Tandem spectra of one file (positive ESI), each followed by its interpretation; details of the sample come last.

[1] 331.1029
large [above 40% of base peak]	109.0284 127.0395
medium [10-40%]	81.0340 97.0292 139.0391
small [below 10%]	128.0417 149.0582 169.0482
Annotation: Ion formula C14H19O9+; adduct and structure open. Class: Carboxylic acids and derivatives. (p = 1.00). RT = 321 s.
Peaks: 139.0391 = C7H7O3+; 127.0395 = C6H7O3+; 109.0284 = C6H5O2+; 97.0292 = C5H5O2+; 81.0340 = C5H5O+
Chance of each structure for C14H20O10 [M+H-H2O]+: CC(=O)OCC1OC(O)C(OC(C)=O)C(OC(C)=O)C1OC(C)=O, p=18%; something else, p=82%

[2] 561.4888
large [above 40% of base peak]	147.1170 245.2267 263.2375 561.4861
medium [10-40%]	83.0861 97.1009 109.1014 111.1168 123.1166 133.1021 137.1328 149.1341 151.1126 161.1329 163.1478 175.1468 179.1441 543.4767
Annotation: Ion formula C36H65O4+; adduct and structure open. Class: Fatty Acyls. (p = 1.00). RT = 513 s.
Peaks: 561.4861 = C36H65O4+ precursor; 543.4767 = C36H63O3+ (loss of H2O); 263.2375 = C18H31O+; 245.2267 = C18H29+; 179.1441 = C12H19O+; 163.1478 = C12H19+; 161.1329 = C12H17+; 151.1126 = C10H15O+; 147.1170 = C11H15+; 137.1328 = C10H17+; 133.1021 = C10H13+; 123.1166 = C9H15+; 111.1168 = C8H15+; 109.1014 = C8H13+; 97.1009 = C7H13+; 83.0861 = C6H11+

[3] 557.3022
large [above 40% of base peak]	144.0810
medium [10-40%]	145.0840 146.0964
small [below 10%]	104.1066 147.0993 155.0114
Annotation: Ion formula C34H41N2O5+; adduct and structure open. (p = 0.99). RT = 407 s.
Peaks: 146.0964 = C10H12N+; 144.0810 = C10H10N+

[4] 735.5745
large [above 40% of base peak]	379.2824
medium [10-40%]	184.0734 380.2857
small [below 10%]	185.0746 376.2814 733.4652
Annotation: Ion formula C42H80NaO8+; adduct and structure open. Class: Glycerolipids. (p = 0.95). RT = 516 s.
Peaks: 379.2824 = C21H40NaO4+; 184.0734 = C9H12O4+•

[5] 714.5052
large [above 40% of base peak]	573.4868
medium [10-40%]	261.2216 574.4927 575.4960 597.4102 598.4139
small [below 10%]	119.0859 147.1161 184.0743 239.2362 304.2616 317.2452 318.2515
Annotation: Ion formula C39H73NO8P+; adduct and structure open. Class: Glycerophospholipids. (p = 1.00). RT = 566 s.
Peaks: 573.4868 = C37H65O4+; 261.2216 = C18H29O+; 239.2362 = C16H31O+; 184.0743 = C5H15NO4P+; 147.1161 = C11H15+; 119.0859 = C9H11+

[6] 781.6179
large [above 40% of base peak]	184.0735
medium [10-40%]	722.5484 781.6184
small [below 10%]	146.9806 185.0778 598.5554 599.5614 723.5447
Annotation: Ion formula C43H87N2NaO6P+; adduct and structure open. Class: Sphingolipids. (p = 0.96). RT = 565 s.
Peaks: 781.6184 = C43H87N2NaO6P+ precursor; 722.5484 = C40H78NNaO6P+ (loss of C3H9N)

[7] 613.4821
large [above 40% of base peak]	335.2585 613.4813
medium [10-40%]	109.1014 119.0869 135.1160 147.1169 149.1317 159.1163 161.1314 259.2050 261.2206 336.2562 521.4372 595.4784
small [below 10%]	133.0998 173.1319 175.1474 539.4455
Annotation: Likely formula C39H64O5 ([M+H]+, ion C39H65O5+). Class: Glycerolipids. (p = 0.96). RT = 576 s.
Peaks: 613.4813 = C39H65O5+ precursor; 539.4455 = C36H59O3+ (loss of C3H6O2); 521.4372 = C36H57O2+ (loss of C3H8O3); 335.2585 = C21H35O3+; 261.2206 = C18H29O+; 259.2050 = C18H27O+; 175.1474 = C13H19+; 173.1319 = C13H17+; 159.1163 = C12H15+; 149.1317 = C11H17+; 147.1169 = C11H15+; 135.1160 = C10H15+; 109.1014 = C8H13+

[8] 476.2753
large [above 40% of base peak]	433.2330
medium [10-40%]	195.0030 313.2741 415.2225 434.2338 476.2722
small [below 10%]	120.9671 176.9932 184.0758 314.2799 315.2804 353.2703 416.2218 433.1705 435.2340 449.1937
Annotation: [M+Na]+ of LPE 16:0, C21H44NO7P; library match, given at the level the spectrum supports. Compound class: lysophosphatidylethanolamine. RT = 417 s.
Peaks: 476.2722 = C21H44NNaO7P+ precursor; 433.2330 = C19H39NaO7P+ (loss of C2H5N); 415.2225 = C19H37NaO6P+ (loss of C2H7NO); 313.2741 = C19H37O3+; 195.0030 = C3H9NaO6P+; 176.9932 = C3H7NaO5P+

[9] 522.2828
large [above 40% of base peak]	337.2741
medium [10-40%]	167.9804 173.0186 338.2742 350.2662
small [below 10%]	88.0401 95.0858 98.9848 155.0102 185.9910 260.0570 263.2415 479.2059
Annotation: Ion formula C24H45NO9P+; adduct and structure open. Class: Glycerophospholipids. (p = 1.00). RT = 399 s.
Peaks: 337.2741 = C21H37O3+; 155.0102 = C3H8O5P+; 98.9848 = H4O4P+; 95.0858 = C7H11+; 88.0401 = C3H6NO2+

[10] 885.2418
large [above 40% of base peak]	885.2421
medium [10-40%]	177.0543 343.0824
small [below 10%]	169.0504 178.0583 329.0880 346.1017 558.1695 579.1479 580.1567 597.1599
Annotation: [M+Na]+ of C40H46O21: COc1cc(C=CC(=O)OCC2OC(COC(C)=O)(OC3OC(COC(C)=O)C(OC(C)=O)C(O)C3OC(C)=O)C(OC(=O)C=Cc3ccc(O)c(OC)c3)C2O)ccc1O, or an isomer much like it. Class: Carboxylic acids and derivatives. (p = 0.94). RT = 332 s.
Peaks: 885.2421 = C40H46NaO21+ precursor; 579.1479 = C28H28NaO12+; 558.1695 = C26H31NaO12+•; 346.1017 = C16H19NaO7+•; 343.0824 = C18H15O7+; 177.0543 = C10H9O3+; 169.0504 = C8H9O4+
Chance of each structure for C40H46O21 [M+Na]+: COc1cc(C=CC(=O)OCC2OC(COC(C)=O)(OC3OC(COC(C)=O)C(OC(C)=O)C(O)C3OC(C)=O)C(OC(=O)C=Cc3ccc(O)c(OC)c3)C2O)ccc1O, p=17%; COc1cc(C=CC(=O)OCC2OC(COC(C)=O)(OC3OC(COC(C)=O)C(O)C(OC(C)=O)C3OC(C)=O)C(OC(=O)C=Cc3ccc(O)c(OC)c3)C2O)ccc1O, p=10%; COc1cc(C=CC(=O)OCC2OC(COC(C)=O)(OC3OC(COC(C)=O)C(OC(C)=O)C(OC(C)=O)C3O)C(OC(=O)C=Cc3ccc(O)c(OC)c3)C2O)ccc1O, p=6%; COc1cc(C=CC(=O)OCC2OC(CO)(OC3OC(COC(C)=O)C(OC(C)=O)C(O)C3OC(C)=O)C(OC(=O)C=Cc3ccc(OC(C)=O)c(OC)c3)C2O)ccc1O (in silico), p=4%; something else, p=63%

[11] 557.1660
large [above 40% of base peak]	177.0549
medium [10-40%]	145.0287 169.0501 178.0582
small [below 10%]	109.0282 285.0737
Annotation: Ion formula C28H29O12+; adduct and structure open. Class: Cinnamic acids and derivatives. (p = 0.91). RT = 331 s.
Peaks: 177.0549 = C10H9O3+; 169.0501 = C8H9O4+; 145.0287 = C9H5O2+; 109.0282 = C6H5O2+

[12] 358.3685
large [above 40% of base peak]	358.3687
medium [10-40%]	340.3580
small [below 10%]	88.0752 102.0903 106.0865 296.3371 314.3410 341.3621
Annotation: Ion formula C22H48NO2+; adduct and structure open. (p = 1.00). RT = 462 s.
Peaks: 358.3687 = C22H48NO2+ precursor; 340.3580 = C22H46NO+ (loss of H2O)

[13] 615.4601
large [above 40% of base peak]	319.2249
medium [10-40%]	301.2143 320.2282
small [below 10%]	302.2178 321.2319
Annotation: Ion formula C36H64NaO6+; adduct and structure open. Class: Fatty Acyls. (p = 0.96). RT = 424 s.
Peaks: 319.2249 = C18H32NaO3+; 301.2143 = C18H30NaO2+

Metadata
Source given for the study: food metagenome
Acquired on: maXis
This injection: food category: food_source_plant; setting: solid material, frozen; method: C18 reverse phase UHPLC, ESI positive, Bruker maXis impact HD; extract: ethanol-water (19:1); material: Nutritional_drink_mix_or_meal_replacement_powder_NFS
Title: GFOP - Food - Beverage - Data set 1
Keywords: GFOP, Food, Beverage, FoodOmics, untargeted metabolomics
